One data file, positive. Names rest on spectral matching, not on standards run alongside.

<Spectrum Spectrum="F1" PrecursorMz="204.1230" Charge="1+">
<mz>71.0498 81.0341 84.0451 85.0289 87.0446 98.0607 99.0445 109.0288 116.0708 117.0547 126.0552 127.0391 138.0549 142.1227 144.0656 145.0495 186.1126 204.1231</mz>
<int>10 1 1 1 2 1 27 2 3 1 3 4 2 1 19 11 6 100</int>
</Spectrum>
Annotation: Ion formula C9H18NO4+; adduct and structure open. RT = 1.3 min.
Peaks:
  71.0498 C4H7O+
  84.0451 C4H6NO+
  87.0446 C4H7O2+
  99.0445 C5H7O2+
  109.0288 C6H5O2+ (loss of C3H13NO2)
  116.0708 C5H10NO2+ (loss of C4H8O2)
  126.0552 C6H8NO2+ (loss of C3H10O2)
  127.0391 C6H7O3+ (loss of C3H11NO)
  138.0549 C7H8NO2+ (loss of C2H10O2)
  144.0656 C6H10NO3+ (loss of C3H8O)
  145.0495 C6H9O4+ (loss of C3H9N)
  186.1126 C9H16NO3+ (loss of H2O)
  204.1231 C9H18NO4+ (precursor)

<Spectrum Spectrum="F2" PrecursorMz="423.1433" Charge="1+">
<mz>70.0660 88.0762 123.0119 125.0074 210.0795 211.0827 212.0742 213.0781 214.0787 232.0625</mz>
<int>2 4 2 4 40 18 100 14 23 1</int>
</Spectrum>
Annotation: No annotation. RT = 1.4 min

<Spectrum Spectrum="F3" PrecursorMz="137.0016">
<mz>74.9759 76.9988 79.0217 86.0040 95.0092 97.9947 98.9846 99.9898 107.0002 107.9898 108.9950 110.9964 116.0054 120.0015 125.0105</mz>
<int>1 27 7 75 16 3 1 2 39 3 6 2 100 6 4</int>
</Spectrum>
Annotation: No confident match or formula. RT = 1.4 min

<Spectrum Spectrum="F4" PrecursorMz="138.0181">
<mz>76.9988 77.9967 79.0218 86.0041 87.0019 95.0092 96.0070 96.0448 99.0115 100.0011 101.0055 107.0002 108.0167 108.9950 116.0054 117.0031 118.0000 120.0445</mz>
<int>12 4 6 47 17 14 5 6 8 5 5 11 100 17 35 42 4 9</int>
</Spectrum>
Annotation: No annotation. RT = 1.4 min

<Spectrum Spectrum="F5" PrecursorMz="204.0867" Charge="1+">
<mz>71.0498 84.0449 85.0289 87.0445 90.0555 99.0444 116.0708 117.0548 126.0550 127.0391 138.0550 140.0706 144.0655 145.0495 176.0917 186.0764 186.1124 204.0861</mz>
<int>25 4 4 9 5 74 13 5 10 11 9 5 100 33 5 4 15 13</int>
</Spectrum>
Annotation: Ion formula C8H14NO5+; adduct and structure open. RT = 1.5 min.
Peaks:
  71.0498 C4H7O+
  85.0289 C4H5O2+
  87.0445 C4H7O2+
  90.0555 C3H8NO2+
  99.0444 C5H7O2+
  116.0708 C5H10NO2+ (loss of C3H4O3)
  117.0548 C5H9O3+ (loss of C3H5NO2)
  126.0550 C6H8NO2+ (loss of C2H6O3)
  127.0391 C6H7O3+ (loss of C2H7NO2)
  138.0550 C7H8NO2+ (loss of CH6O3)
  140.0706 C7H10NO2+ (loss of CH2O2 + H2O)
  144.0655 C6H10NO3+ (loss of C2H4O2)
  145.0495 C6H9O4+ (loss of C2H5NO)
  176.0917 C7H14NO4+ (loss of CO)
  186.0764 C8H12NO4+ (loss of H2O)
  204.0861 C8H14NO5+ (precursor)

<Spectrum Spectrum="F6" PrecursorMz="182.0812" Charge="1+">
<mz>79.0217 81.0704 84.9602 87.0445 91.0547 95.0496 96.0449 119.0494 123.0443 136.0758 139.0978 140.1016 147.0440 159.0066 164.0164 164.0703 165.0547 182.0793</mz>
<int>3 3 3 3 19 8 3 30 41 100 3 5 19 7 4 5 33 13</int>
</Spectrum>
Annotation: Level 2: Tyrosine | C9H11NO3 | [M+H]+ | NC(Cc1ccc(O)cc1)C(=O)O. Compound class: Organic acids and derivatives > Carboxylic acids and derivatives. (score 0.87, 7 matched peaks). RT = 1.6 min.
Peaks:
  91.0547 C7H7+ (loss of C2H5NO3)
  95.0496 C6H7O+ (loss of C3H5NO2)
  119.0494 C8H7O+ (loss of CH5NO2)
  123.0443 C7H7O2+ (loss of C2H5NO)
  136.0758 C8H10NO+ (loss of CH2O2)
  147.0440 C9H7O2+ (loss of H2O + NH3)
  165.0547 C9H9O3+ (loss of NH3)
  182.0793 C9H12NO3+ (precursor)

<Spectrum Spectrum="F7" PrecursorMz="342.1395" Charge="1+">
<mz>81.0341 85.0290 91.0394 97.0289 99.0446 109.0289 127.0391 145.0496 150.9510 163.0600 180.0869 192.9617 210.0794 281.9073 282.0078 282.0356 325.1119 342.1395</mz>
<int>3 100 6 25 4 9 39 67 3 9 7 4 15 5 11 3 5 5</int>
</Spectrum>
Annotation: Ion C12H24NO10+, likely [M+NH4]+ of C12H20O10; structure open. RT = 1.7 min.
Candidates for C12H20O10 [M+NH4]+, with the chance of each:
  5% OCC1OC(OC2(CO)OC3COC2C3O)C(O)C(O)C1O
  5% OCC1OC(OC2C3COC(O3)C(O)C2O)C(O)C(O)C1O
  4% OCC1OC2OC3C(OC(CO)C(O)C3O)OC2C(O)C1O
  86% none of these
Peaks:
  85.0290 C4H5O2+
  91.0394 C3H7O3+
  97.0289 C5H5O2+
  99.0446 C5H7O2+
  109.0289 C6H5O2+
  127.0391 C6H7O3+
  145.0496 C6H9O4+
  163.0600 C6H11O5+
  180.0869 C6H14NO5+
  342.1395 C12H24NO10+ (precursor)

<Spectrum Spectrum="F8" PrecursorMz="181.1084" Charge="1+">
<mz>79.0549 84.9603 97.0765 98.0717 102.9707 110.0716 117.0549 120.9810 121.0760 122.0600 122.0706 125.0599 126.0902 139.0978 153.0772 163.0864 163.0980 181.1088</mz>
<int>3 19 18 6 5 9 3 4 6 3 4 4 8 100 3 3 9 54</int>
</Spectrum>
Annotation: Ion formula C8H13N4O+; adduct and structure open. RT = 2.2 min.
Peaks:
  97.0765 C5H9N2+ (loss of C3H4N2O)
  98.0717 C4H8N3+ (loss of C4H5NO)
  110.0716 C5H8N3+ (loss of C3H5NO)
  121.0760 C7H9N2+ (loss of CH4N2O)
  139.0978 C6H11N4+ (loss of C2H2O)
  163.0980 C8H11N4+ (loss of H2O)
  181.1088 C8H13N4O+ (precursor)

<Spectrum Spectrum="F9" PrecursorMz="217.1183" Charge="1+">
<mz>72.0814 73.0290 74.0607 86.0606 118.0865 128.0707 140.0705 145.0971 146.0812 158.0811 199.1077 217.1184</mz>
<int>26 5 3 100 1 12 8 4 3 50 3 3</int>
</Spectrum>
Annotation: Ion C9H17N2O4+, likely [M+H]+ of C9H16N2O4; structure open. Likely class: Carboxylic acids and derivatives. RT = 2.4 min.
Candidates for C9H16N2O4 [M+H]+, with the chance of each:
  16% CC(=O)NCCCC(=O)NC(C)C(=O)O (in silico)
  84% none of these
Peaks:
  72.0814 C4H10N+
  73.0290 C3H5O2+
  86.0606 C4H8NO+
  128.0707 C6H10NO2+ (loss of C3H7NO2)
  140.0705 C7H10NO2+ (loss of C2H7NO2)
  158.0811 C7H12NO3+ (loss of C2H5NO)
  217.1184 C9H17N2O4+ (precursor)

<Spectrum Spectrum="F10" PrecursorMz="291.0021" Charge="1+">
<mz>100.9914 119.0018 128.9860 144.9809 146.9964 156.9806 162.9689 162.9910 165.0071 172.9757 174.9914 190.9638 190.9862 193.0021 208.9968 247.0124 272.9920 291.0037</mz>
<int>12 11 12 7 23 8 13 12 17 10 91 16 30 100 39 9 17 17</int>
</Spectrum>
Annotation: Unassigned. RT = 2.4 min

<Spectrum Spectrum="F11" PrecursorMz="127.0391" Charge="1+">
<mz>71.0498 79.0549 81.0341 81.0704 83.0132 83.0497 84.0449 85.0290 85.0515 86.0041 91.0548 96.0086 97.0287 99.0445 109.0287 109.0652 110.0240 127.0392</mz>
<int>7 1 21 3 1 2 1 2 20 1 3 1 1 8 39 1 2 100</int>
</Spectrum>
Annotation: Ion formula C6H7O3+; adduct and structure open. RT = 2.4 min.
Peaks:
  71.0498 C4H7O+ (loss of C2O2)
  81.0341 C5H5O+ (loss of CH2O2)
  83.0497 C5H7O+ (loss of CO2)
  85.0290 C4H5O2+ (loss of C2H2O)
  99.0445 C5H7O2+ (loss of CO)
  109.0287 C6H5O2+ (loss of H2O)
  127.0392 C6H7O3+ (precursor)

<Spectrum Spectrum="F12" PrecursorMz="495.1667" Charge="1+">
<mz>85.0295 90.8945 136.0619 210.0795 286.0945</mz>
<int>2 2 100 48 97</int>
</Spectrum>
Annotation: No annotation. RT = 2.4 min

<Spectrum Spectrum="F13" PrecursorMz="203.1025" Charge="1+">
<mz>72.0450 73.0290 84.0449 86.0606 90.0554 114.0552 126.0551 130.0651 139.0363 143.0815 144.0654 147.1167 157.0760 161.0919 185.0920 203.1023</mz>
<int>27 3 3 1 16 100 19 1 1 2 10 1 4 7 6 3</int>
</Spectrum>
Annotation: Ion C8H15N2O4+, likely [M+H]+ of C8H14N2O4; structure open. Likely class: Carboxylic acids and derivatives. RT = 2.6 min.
Candidates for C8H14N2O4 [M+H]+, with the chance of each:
  48% 3-(3-acetamidopropanoylamino)propanoic acid, CC(=O)NCCC(=O)NCCC(=O)O
  52% none of these
Peaks:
  72.0450 C3H6NO+
  90.0554 C3H8NO2+
  114.0552 C5H8NO2+ (loss of C3H7NO2)
  126.0551 C6H8NO2+ (loss of C2H7NO2)
  144.0654 C6H10NO3+ (loss of C2H5NO)
  161.0919 C6H13N2O3+ (loss of C2H2O)
  185.0920 C8H13N2O3+ (loss of H2O)
  203.1023 C8H15N2O4+ (precursor)

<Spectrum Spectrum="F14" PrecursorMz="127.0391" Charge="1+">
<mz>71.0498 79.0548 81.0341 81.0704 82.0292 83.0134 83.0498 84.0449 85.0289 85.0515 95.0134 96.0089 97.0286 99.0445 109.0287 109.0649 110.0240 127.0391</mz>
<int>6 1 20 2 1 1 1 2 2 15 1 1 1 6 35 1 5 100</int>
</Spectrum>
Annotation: Ion formula C6H7O3+; adduct and structure open. RT = 2.8 min.
Peaks:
  71.0498 C4H7O+ (loss of C2O2)
  81.0341 C5H5O+ (loss of CH2O2)
  85.0289 C4H5O2+ (loss of C2H2O)
  99.0445 C5H7O2+ (loss of CO)
  109.0287 C6H5O2+ (loss of H2O)
  127.0391 C6H7O3+ (precursor)

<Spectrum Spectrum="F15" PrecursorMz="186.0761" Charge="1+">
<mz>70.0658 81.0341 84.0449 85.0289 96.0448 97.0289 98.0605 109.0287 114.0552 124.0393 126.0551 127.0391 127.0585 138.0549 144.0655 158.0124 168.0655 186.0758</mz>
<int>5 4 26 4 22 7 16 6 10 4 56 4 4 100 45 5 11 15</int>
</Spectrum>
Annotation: Ion formula C8H12NO4+; adduct and structure open. Likely class: Organooxygen compounds. RT = 2.9 min.
Peaks:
  70.0658 C4H8N+
  84.0449 C4H6NO+
  96.0448 C5H6NO+ (loss of C3H6O3)
  97.0289 C5H5O2+ (loss of C3H7NO2)
  98.0605 C5H8NO+ (loss of C3H4O3)
  109.0287 C6H5O2+ (loss of C2H7NO2)
  114.0552 C5H8NO2+ (loss of C3H4O2)
  126.0551 C6H8NO2+ (loss of C2H4O2)
  138.0549 C7H8NO2+ (loss of CH4O2)
  144.0655 C6H10NO3+ (loss of C2H2O)
  168.0655 C8H10NO3+ (loss of H2O)
  186.0758 C8H12NO4+ (precursor)

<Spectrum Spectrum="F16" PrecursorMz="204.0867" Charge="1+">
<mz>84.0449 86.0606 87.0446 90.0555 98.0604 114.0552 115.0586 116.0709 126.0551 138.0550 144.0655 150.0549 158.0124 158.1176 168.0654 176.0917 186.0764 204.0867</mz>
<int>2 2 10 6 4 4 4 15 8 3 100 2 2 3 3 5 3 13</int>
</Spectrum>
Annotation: Ion formula C8H14NO5+; adduct and structure open. RT = 3.0 min.
Peaks:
  87.0446 C4H7O2+
  90.0555 C3H8NO2+
  114.0552 C5H8NO2+ (loss of C3H6O3)
  116.0709 C5H10NO2+ (loss of C3H4O3)
  126.0551 C6H8NO2+ (loss of C2H6O3)
  144.0655 C6H10NO3+ (loss of C2H4O2)
  176.0917 C7H14NO4+ (loss of CO)
  204.0867 C8H14NO5+ (precursor)

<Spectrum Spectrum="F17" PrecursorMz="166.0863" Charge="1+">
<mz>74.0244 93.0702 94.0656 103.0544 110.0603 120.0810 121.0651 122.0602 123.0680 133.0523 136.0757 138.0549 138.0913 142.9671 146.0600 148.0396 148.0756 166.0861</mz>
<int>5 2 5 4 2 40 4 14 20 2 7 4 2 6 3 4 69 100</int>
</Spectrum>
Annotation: Ion C9H12NO2+, likely [M+H]+ of C9H11NO2; structure open. RT = 3.0 min.
Candidates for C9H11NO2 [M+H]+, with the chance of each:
  21% 2-(3-hydroxyprop-1-enyl)-6-methylpyridin-3-ol, Cc1ccc(O)c(C=CCO)n1
  3% 4-amino-2-(3-hydroxyprop-1-enyl)phenol, Nc1ccc(O)c(C=CCO)c1
  76% none of these
Peaks:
  74.0244 C2H4NO2+ (loss of C7H8)
  94.0656 C6H8N+ (loss of C3H4O2)
  103.0544 C8H7+ (loss of CH5NO2)
  120.0810 C8H10N+ (loss of CH2O2)
  121.0651 C8H9O+ (loss of CH3NO)
  122.0602 C7H8NO+ (loss of C2H4O)
  123.0680 C7H9NO+•
  136.0757 C8H10NO+ (loss of CH2O)
  138.0549 C7H8NO2+ (loss of C2H4)
  148.0756 C9H10NO+ (loss of H2O)
  166.0861 C9H12NO2+ (precursor)

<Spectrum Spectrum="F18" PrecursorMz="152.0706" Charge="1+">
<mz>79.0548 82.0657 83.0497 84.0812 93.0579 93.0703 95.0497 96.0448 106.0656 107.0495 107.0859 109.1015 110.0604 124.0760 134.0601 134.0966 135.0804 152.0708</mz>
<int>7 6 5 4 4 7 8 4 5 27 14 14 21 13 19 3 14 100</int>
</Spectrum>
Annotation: Ion formula C8H10NO2+; adduct and structure open. RT = 3.1 min.
Peaks:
  79.0548 C6H7+ (loss of C2H3NO2)
  82.0657 C5H8N+ (loss of C3H2O2)
  83.0497 C5H7O+ (loss of C3H3NO)
  93.0579 C6H7N+•
  93.0703 C7H9+ (loss of CHNO2)
  95.0497 C6H7O+ (loss of C2H3NO)
  96.0448 C5H6NO+ (loss of C3H4O)
  106.0656 C7H8N+ (loss of CH2O2)
  107.0495 C7H7O+ (loss of CH3NO)
  110.0604 C6H8NO+ (loss of C2H2O)
  124.0760 C7H10NO+ (loss of CO)
  134.0601 C8H8NO+ (loss of H2O)
  152.0708 C8H10NO2+ (precursor)

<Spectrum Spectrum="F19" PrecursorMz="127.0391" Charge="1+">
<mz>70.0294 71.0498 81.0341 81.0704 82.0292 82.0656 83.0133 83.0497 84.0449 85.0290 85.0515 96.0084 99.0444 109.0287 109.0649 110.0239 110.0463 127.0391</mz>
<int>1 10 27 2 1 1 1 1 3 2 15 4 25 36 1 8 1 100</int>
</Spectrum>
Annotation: Ion formula C6H7O3+; adduct and structure open. RT = 3.2 min.
Peaks:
  71.0498 C4H7O+ (loss of C2O2)
  81.0341 C5H5O+ (loss of CH2O2)
  85.0290 C4H5O2+ (loss of C2H2O)
  99.0444 C5H7O2+ (loss of CO)
  109.0287 C6H5O2+ (loss of H2O)
  127.0391 C6H7O3+ (precursor)

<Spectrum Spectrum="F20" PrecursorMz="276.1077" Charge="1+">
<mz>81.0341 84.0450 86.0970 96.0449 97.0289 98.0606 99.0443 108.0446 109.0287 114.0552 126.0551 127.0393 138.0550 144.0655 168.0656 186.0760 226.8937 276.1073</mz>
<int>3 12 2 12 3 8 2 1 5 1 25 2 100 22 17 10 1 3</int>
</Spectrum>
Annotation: Ion formula C11H18NO7+; adduct and structure open. RT = 3.3 min.
Peaks:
  84.0450 C4H6NO+
  96.0449 C5H6NO+
  98.0606 C5H8NO+
  109.0287 C6H5O2+
  126.0551 C6H8NO2+
  138.0550 C7H8NO2+
  144.0655 C6H10NO3+
  168.0656 C8H10NO3+
  186.0760 C8H12NO4+ (loss of C3H6O3)
  276.1073 C11H18NO7+ (precursor)

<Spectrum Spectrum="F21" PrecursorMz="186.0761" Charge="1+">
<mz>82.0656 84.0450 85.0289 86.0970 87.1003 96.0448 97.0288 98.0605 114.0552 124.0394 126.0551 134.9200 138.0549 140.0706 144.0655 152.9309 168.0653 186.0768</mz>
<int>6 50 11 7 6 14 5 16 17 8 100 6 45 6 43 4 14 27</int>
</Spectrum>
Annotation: Ion formula C8H12NO4+; adduct and structure open. RT = 3.3 min.
Peaks:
  82.0656 C5H8N+
  84.0450 C4H6NO+
  85.0289 C4H5O2+
  86.0970 C5H12N+ (loss of C3O4)
  96.0448 C5H6NO+ (loss of C3H6O3)
  97.0288 C5H5O2+ (loss of C3H7NO2)
  98.0605 C5H8NO+ (loss of C3H4O3)
  114.0552 C5H8NO2+ (loss of C3H4O2)
  124.0394 C6H6NO2+ (loss of C2H6O2)
  126.0551 C6H8NO2+ (loss of C2H4O2)
  138.0549 C7H8NO2+ (loss of CH4O2)
  140.0706 C7H10NO2+ (loss of CH2O2)
  144.0655 C6H10NO3+ (loss of C2H2O)
  168.0653 C8H10NO3+ (loss of H2O)
  186.0768 C8H12NO4+ (precursor)

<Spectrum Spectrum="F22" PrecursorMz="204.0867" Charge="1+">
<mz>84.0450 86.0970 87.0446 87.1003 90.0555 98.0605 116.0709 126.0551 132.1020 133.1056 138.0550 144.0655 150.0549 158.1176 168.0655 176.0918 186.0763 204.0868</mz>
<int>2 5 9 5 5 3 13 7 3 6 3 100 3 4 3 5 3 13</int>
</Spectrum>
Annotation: Ion formula C8H14NO5+; adduct and structure open. RT = 3.4 min.
Peaks:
  86.0970 C5H12N+
  87.0446 C4H7O2+
  90.0555 C3H8NO2+
  116.0709 C5H10NO2+ (loss of C3H4O3)
  126.0551 C6H8NO2+ (loss of C2H6O3)
  144.0655 C6H10NO3+ (loss of C2H4O2)
  176.0918 C7H14NO4+ (loss of CO)
  204.0868 C8H14NO5+ (precursor)

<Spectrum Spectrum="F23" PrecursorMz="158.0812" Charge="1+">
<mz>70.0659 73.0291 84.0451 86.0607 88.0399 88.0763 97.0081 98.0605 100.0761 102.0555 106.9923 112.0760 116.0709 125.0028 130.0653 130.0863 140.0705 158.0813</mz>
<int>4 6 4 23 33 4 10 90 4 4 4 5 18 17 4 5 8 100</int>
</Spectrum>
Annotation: Ion formula C7H12NO3+; adduct and structure open. RT = 3.5 min.
Peaks:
  70.0659 C4H8N+ (loss of C3H4O3)
  73.0291 C3H5O2+ (loss of C4H7NO)
  84.0451 C4H6NO+ (loss of C3H6O2)
  86.0607 C4H8NO+ (loss of C3H4O2)
  88.0399 C3H6NO2+ (loss of C4H6O)
  88.0763 C4H10NO+ (loss of C3H2O2)
  98.0605 C5H8NO+ (loss of C2H4O2)
  100.0761 C5H10NO+ (loss of C2H2O2)
  102.0555 C4H8NO2+ (loss of C3H4O)
  112.0760 C6H10NO+ (loss of CH2O2)
  116.0709 C5H10NO2+ (loss of C2H2O)
  130.0863 C6H12NO2+ (loss of CO)
  140.0705 C7H10NO2+ (loss of H2O)
  158.0813 C7H12NO3+ (precursor)

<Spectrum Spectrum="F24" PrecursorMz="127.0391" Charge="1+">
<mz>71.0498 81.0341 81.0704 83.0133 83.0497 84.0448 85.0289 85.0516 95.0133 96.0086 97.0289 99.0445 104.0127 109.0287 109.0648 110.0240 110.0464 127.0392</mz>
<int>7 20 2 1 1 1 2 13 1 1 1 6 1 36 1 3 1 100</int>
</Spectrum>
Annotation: Ion formula C6H7O3+; adduct and structure open. RT = 3.6 min.
Peaks:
  71.0498 C4H7O+ (loss of C2O2)
  81.0341 C5H5O+ (loss of CH2O2)
  83.0497 C5H7O+ (loss of CO2)
  85.0289 C4H5O2+ (loss of C2H2O)
  99.0445 C5H7O2+ (loss of CO)
  109.0287 C6H5O2+ (loss of H2O)
  127.0392 C6H7O3+ (precursor)

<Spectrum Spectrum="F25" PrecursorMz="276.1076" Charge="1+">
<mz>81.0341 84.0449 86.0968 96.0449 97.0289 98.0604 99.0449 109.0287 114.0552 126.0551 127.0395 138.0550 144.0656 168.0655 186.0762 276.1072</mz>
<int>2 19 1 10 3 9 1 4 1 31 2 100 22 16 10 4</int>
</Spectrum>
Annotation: Ion formula C11H18NO7+; adduct and structure open. Likely class: Organooxygen compounds. RT = 3.7 min.
Peaks:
  84.0449 C4H6NO+
  96.0449 C5H6NO+
  98.0604 C5H8NO+
  109.0287 C6H5O2+
  126.0551 C6H8NO2+
  138.0550 C7H8NO2+
  144.0656 C6H10NO3+
  168.0655 C8H10NO3+
  186.0762 C8H12NO4+ (loss of C3H6O3)
  276.1072 C11H18NO7+ (precursor)

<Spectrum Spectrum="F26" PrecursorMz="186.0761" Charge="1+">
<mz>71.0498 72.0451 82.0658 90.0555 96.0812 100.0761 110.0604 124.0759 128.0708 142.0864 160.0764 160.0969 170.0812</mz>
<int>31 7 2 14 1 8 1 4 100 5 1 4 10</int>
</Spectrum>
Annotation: Ion formula C8H12NO4+; adduct and structure open. RT = 3.7 min.
Peaks:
  71.0498 C4H7O+
  72.0451 C3H6NO+
  90.0555 C3H8NO2+ (loss of C5H4O2)
  100.0761 C5H10NO+ (loss of C3H2O3)
  128.0708 C6H10NO2+ (loss of C2H2O2)
  142.0864 C7H12NO2+ (loss of CO2)

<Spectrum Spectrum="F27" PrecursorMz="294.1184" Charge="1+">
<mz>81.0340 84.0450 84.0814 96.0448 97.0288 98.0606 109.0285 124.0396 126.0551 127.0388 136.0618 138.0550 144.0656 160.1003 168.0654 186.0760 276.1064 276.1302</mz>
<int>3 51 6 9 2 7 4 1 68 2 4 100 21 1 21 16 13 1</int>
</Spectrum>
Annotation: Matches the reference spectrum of N-Acetylmuramic Acid. Formula C11H19NO8, ion [M+H]+, structure CC(=O)NC1C(O)OC(CO)C(O)C1OC(C)C(=O)O. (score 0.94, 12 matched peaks). RT = 3.8 min.
Peaks:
  81.0340 C5H5O+
  84.0450 C4H6NO+
  96.0448 C5H6NO+
  97.0288 C5H5O2+
  98.0606 C5H8NO+
  109.0285 C6H5O2+
  126.0551 C6H8NO2+
  127.0388 C6H7O3+
  138.0550 C7H8NO2+
  144.0656 C6H10NO3+
  168.0654 C8H10NO3+
  186.0760 C8H12NO4+

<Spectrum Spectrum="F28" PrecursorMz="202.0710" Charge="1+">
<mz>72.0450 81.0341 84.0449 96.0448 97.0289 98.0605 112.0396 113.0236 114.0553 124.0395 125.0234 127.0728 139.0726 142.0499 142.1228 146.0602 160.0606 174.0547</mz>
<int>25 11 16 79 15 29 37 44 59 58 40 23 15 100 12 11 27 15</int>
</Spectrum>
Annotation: Ion formula C8H12NO5+; adduct and structure open. RT = 3.8 min.
Candidates, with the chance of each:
  29% CC(=O)NC1C(=O)OC(CO)C(O)C1O as [M+H-H2O]+
  12% CC(=O)NC1=CC(O)C(CO)OC1=O as [M+H]+
  5% CC(=O)NC1C2OCC(O2)C2OC12O as [M+H]+
  54% none of these
Peaks:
  72.0450 C3H6NO+
  81.0341 C5H5O+
  84.0449 C4H6NO+
  96.0448 C5H6NO+
  97.0289 C5H5O2+
  98.0605 C5H8NO+
  112.0396 C5H6NO2+ (loss of C3H6O3)
  113.0236 C5H5O3+ (loss of C3H7NO2)
  114.0553 C5H8NO2+ (loss of C3H4O3)
  124.0395 C6H6NO2+ (loss of C2H6O3)
  125.0234 C6H5O3+ (loss of C2H7NO2)
  142.0499 C6H8NO3+ (loss of C2H4O2)
  160.0606 C6H10NO4+ (loss of C2H2O)

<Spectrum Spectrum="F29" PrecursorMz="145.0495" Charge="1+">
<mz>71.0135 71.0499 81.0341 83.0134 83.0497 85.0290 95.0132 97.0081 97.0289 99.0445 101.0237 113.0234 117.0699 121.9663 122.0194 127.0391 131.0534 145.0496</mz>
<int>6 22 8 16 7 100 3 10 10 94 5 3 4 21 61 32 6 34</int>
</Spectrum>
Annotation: Ion formula C6H9O4+; adduct and structure open. RT = 3.9 min.
Peaks:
  71.0135 C3H3O2+ (loss of C3H6O2)
  71.0499 C4H7O+ (loss of C2H2O3)
  81.0341 C5H5O+ (loss of CH2O2 + H2O)
  83.0134 C4H3O2+ (loss of C2H6O2)
  83.0497 C5H7O+ (loss of CH2O3)
  85.0290 C4H5O2+ (loss of C2H4O2)
  97.0289 C5H5O2+ (loss of CH4O2)
  99.0445 C5H7O2+ (loss of CH2O2)
  101.0237 C4H5O3+ (loss of C2H4O)
  127.0391 C6H7O3+ (loss of H2O)
  145.0496 C6H9O4+ (precursor)

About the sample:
Mass spectrometer: Q Exactive
Run type: medium control
Medium: YMS
Extract: methanol
Dataset: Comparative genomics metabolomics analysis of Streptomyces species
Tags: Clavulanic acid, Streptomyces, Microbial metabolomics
